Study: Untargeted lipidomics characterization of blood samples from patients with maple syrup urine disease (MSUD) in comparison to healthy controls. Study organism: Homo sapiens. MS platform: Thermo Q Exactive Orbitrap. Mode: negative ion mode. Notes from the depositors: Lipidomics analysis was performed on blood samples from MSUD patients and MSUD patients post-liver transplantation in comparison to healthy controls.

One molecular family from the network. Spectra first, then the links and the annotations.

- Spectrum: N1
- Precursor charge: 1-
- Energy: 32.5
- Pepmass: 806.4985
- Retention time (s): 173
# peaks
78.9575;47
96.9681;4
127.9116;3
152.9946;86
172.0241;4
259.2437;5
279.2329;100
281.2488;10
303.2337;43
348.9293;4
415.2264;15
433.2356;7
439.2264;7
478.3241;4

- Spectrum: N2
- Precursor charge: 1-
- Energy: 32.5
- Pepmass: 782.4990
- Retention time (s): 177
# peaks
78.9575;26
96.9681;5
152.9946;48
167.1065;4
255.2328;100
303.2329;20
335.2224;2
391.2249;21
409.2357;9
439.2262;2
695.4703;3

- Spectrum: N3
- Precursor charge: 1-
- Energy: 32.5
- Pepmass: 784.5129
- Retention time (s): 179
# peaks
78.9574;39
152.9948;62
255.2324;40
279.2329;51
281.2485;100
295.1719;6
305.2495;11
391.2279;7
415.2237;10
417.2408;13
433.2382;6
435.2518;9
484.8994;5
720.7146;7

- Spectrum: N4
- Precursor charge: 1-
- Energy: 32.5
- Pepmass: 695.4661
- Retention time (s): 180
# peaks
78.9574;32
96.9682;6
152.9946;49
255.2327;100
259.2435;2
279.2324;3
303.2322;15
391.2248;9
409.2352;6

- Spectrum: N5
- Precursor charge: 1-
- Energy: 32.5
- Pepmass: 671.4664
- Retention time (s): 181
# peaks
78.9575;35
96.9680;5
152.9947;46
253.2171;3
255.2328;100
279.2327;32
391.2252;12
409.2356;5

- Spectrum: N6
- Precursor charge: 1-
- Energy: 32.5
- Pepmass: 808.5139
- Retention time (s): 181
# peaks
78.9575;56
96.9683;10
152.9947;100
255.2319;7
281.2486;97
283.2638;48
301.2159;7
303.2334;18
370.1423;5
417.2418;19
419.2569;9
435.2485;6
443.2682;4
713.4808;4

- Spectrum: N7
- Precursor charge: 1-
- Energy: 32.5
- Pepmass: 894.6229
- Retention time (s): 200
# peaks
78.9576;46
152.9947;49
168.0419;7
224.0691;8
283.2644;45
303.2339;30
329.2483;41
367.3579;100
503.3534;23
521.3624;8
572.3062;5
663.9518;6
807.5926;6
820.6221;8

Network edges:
N4 - N5: 23.9997 (+C2)
N2 - N4: 87.0329 (+C3H5NO2)
N1 - N2: 23.9995 (+C2)
N7 - N2: 112.1239 (+C8H16)
N6 - N1: 2.0154 (+H2)
N6 - N3: 24.0010 (+C2)

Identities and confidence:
N5: [M-H]- of PA 16:0_18:2, C37H69O8P (rule-based lipid annotation).
N4: Head-group and chain ions give phosphatidic acid: PA 16:0_20:4, C39H69O8P, [M-H]-.
N2: Main product ions: 391.2249 C19H36O6P-, 255.2328 C16H31O2-, 152.9946 C3H6O5P-. Ion C42H73NO10P-, likely [M-H]- of C42H74NO10P; structure open. Likely class: Glycerophospholipids. Estimated probability 0.99.
N1: Ion C44H73NO10P-, likely [M-H]- of C44H74NO10P; structure open. Likely class: Glycerophospholipids.
N7: Main product ions: 367.3579 C24H47O2-, 283.2644 C18H35O2-, 152.9947 C3H6O5P-. PS 20:4_24:0, C50H90NO10P, [M-H]-; phosphatidylserine by its class-specific fragments.
N6: Lipid PS 38:5 (C44H76NO10P, [M-H]-); chains and positions are not fixed.
N3: Assigned ions: 281.2485 C18H33O2-, 279.2329 C18H31O2-, 255.2324 C16H31O2-, 152.9948 C3H6O5P-. Ion formula C42H75NO10P-; adduct and structure open. Likely class: Glycerophospholipids. Estimated probability 0.97.
